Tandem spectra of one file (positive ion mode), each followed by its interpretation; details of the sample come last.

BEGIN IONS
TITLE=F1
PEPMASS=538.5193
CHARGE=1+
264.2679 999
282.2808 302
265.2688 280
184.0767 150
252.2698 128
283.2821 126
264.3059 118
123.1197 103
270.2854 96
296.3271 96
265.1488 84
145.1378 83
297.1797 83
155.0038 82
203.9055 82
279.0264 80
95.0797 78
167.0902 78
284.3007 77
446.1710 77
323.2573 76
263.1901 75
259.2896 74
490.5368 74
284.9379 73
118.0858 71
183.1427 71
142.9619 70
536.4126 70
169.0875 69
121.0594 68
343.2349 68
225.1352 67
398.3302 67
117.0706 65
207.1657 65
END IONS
Cer 18:1;O2/16:0, C34H67NO3, [M+H]+; ceramide by its class-specific fragments. Double-bond positions are not determined. Eluted at 462 s.
Peak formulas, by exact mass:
  264.2679 C18H34N+
  252.2698 C17H34N+
  118.0858 C5H12NO2+
  117.0706 C9H9+

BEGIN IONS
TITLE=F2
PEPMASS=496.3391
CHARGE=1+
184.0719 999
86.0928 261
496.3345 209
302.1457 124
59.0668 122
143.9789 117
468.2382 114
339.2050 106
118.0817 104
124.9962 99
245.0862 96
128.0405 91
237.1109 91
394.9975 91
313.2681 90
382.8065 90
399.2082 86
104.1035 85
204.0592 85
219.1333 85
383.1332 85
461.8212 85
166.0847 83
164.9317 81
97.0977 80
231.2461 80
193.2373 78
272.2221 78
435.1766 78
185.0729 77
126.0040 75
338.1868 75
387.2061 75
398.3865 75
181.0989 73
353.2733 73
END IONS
Composition C24H51NO7P+; not identified further. Class: Glycerophospholipids. Eluted at 410 s.
Peak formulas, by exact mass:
  496.3345 C24H51NO7P+ precursor
  272.2221 C15H30NO3+
  237.1109 C13H17O4+
  181.0989 C7H18O3P+

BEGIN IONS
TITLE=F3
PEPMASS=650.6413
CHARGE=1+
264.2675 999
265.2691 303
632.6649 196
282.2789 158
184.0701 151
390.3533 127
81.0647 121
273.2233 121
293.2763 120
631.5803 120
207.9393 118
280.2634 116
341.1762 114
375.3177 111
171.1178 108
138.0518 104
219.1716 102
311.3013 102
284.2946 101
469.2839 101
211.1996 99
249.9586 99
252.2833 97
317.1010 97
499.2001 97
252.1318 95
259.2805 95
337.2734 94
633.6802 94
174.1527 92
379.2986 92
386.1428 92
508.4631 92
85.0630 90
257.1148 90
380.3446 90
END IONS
Fragments are those of a ceramide. Mass fits Cer 18:1;O2/24:0, C42H83NO3, as [M+H]+. Eluted at 566 s.
Peak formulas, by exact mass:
  337.2734 C21H37O3+
  284.2946 C18H38NO+
  282.2789 C18H36NO+
  280.2634 C18H34NO+
  264.2675 C18H34N+
  171.1178 C13H15+

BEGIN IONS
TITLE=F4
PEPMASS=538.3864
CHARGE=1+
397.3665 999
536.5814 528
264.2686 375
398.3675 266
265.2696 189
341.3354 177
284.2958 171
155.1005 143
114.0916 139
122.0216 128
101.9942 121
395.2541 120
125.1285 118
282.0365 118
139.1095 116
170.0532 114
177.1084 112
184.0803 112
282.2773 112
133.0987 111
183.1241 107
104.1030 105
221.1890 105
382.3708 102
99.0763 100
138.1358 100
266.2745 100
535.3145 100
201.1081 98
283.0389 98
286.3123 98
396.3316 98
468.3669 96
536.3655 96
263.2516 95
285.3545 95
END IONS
Level 3: LPE 22:0 | C27H56NO7P | [M+H]+. Branching and the place of the chain on the backbone are not determined. Eluted at 525 s.
Peak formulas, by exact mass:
  397.3665 C25H49O3+ loss of C2H8NO4P
  395.2541 C19H40O6P+ loss of C8H17NO
  284.2958 C18H38NO+
  282.2773 C18H36NO+
  264.2686 C18H34N+
  221.1890 C15H25O+
  114.0916 C6H12NO+

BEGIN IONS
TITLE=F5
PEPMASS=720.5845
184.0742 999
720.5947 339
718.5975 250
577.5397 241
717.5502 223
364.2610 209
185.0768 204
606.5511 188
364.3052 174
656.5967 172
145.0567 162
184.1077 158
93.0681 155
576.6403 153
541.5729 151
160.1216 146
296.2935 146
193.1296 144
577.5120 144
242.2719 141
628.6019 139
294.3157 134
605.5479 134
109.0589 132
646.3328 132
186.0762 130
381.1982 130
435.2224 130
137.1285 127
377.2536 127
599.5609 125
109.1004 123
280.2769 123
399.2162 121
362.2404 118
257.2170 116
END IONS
Not annotated. Eluted at 733 s.

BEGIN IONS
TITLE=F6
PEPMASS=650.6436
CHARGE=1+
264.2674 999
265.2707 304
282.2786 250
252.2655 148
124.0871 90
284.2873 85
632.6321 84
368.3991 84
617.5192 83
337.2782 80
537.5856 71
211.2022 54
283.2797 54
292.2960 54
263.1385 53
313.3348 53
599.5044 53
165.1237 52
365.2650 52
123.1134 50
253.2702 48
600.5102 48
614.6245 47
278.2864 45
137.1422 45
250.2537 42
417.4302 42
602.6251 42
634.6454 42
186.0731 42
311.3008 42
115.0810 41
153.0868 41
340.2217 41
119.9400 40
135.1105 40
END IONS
Lipid: Cer 18:1;O2/24:0 (C42H83NO3, [M+H]+). Eluted at 602 s.
Peak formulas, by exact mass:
  632.6321 C42H82NO2+ loss of H2O
  614.6245 C42H80NO+ loss of 2 H2O
  602.6251 C41H80NO+ loss of CH4O2
  282.2786 C18H36NO+
  264.2674 C18H34N+
  250.2537 C17H32N+

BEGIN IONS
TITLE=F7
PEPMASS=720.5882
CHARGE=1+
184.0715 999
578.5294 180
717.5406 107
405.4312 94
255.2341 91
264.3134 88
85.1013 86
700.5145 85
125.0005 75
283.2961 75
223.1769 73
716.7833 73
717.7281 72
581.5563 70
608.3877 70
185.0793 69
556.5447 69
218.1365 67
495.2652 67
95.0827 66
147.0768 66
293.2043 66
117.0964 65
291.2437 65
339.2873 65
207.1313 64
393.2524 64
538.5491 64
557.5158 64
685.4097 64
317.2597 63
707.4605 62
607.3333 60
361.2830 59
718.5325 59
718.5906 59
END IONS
Lipid: PC O-32:0 (C40H82NO7P, [M+H]+). Eluted at 684 s.
Peak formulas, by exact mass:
  578.5294 C33H73NO4P+ loss of C7H10O3
  556.5447 C38H70NO+ loss of C2H13O6P
  393.2524 C23H38O3P+
  339.2873 C21H39O3+
  125.0005 C2H6O4P+
  85.1013 C6H13+

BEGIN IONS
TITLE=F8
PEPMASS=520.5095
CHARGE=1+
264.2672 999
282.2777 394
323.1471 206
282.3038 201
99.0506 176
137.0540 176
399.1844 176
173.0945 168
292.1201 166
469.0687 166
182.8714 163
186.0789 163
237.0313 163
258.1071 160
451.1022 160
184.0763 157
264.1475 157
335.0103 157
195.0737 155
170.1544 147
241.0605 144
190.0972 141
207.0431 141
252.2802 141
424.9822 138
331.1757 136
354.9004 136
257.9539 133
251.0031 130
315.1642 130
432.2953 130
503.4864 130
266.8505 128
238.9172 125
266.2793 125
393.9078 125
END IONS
Level 3: Cer 18:1;O2/16:0 | C34H67NO3 | [M+H-H2O]+. Eluted at 799 s.
Peak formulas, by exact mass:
  282.2777 C18H36NO+
  264.2672 C18H34N+
  170.1544 C10H20NO+

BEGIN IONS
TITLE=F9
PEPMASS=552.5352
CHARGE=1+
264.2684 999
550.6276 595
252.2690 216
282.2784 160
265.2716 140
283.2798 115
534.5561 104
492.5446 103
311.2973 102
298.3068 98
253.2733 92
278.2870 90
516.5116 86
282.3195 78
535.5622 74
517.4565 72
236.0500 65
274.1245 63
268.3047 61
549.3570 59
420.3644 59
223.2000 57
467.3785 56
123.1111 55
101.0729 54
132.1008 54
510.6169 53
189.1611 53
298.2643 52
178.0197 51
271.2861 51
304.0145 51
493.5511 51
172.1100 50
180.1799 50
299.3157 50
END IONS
Lipid: Cer 18:1;O2/17:0 (C35H69NO3, [M+H]+). Eluted at 638 s.
Peak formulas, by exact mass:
  516.5116 C35H66NO+ loss of 2 H2O
  282.2784 C18H36NO+
  264.2684 C18H34N+
  252.2690 C17H34N+
  132.1008 C6H14NO2+

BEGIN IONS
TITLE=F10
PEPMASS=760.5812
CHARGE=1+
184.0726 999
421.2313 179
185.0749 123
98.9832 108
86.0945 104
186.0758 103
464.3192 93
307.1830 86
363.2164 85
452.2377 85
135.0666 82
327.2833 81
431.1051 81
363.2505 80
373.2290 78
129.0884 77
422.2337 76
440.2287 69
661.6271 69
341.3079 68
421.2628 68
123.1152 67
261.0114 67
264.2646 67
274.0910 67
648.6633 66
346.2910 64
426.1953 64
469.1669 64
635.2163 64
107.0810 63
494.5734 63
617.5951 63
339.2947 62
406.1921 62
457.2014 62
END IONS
PC 34:1, C42H82NO8P, [M+H]+; phosphatidylcholine by its class-specific fragments. Sum composition; the individual chains are not resolved. Eluted at 429 s.
Peak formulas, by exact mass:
  452.2377 C20H39NO8P+
  363.2505 C22H35O4+
  363.2164 C21H31O5+
  98.9832 H4O4P+

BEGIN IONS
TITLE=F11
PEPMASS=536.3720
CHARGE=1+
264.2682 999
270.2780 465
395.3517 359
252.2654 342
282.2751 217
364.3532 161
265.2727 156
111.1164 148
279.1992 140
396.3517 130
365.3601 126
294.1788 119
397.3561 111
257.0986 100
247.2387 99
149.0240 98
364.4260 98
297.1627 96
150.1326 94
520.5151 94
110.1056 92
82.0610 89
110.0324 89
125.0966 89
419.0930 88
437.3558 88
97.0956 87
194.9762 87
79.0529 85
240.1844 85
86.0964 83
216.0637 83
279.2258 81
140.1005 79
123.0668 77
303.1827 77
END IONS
[M+H]+ of LPE 22:1, C27H54NO7P (rule-based lipid annotation). The chain is known only by its carbons and double bonds. Eluted at 495 s.
Peak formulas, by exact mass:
  395.3517 C25H47O3+ loss of C2H8NO4P
  279.1992 C20H25N+•
  270.2780 C17H36NO+
  264.2682 C18H34N+
  216.0637 C5H15NO6P+
  149.0240 C8H5O3+
  125.0966 C8H13O+
  111.1164 C8H15+

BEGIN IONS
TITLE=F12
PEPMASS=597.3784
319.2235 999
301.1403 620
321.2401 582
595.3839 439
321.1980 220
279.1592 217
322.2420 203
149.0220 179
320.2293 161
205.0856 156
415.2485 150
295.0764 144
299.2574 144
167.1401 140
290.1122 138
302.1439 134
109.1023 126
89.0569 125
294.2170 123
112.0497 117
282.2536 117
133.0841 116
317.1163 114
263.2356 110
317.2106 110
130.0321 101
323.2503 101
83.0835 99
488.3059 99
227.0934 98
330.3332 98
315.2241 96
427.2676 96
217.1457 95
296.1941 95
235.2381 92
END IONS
Unassigned. Eluted at 450 s.

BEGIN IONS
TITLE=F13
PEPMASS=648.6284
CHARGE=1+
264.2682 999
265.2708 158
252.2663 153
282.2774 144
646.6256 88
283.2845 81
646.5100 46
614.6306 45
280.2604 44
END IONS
Cer 18:1;O2/24:1, C42H81NO3, [M+H]+; ceramide by its class-specific fragments. Double-bond positions are not determined. Eluted at 772 s.
Peak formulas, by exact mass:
  282.2774 C18H36NO+
  264.2682 C18H34N+

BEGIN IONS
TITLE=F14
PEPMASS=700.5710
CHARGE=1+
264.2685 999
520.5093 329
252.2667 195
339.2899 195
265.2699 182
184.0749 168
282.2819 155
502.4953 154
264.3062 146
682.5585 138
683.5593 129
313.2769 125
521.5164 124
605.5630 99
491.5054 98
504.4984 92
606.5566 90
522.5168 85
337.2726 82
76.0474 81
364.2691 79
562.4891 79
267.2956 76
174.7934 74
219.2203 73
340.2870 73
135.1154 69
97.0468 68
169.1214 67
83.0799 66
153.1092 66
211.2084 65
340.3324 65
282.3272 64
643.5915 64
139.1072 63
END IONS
Fragments are those of a hexosylceramide. Mass fits HexCer 18:1;O2/16:0, C40H77NO8, as [M+H]+. Double-bond positions are not determined. Eluted at 667 s.
Peak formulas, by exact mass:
  682.5585 C40H76NO7+ loss of H2O
  520.5093 C34H66NO2+ loss of C6H12O6
  502.4953 C34H64NO+ loss of C6H14O7
  364.2691 C18H38NO6+
  339.2899 C21H39O3+
  337.2726 C21H37O3+
  313.2769 C22H35N+•
  264.2685 C18H34N+
  252.2667 C17H34N+
  169.1214 C10H17O2+

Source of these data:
Organism listed for the study: Pseudomonas aeruginosa group
Instrument: maXis
Health: cystic fibrosis
Setting: pH 7
Material: sputum culture in artificial CF medium
Study: WinCF pH Experiments
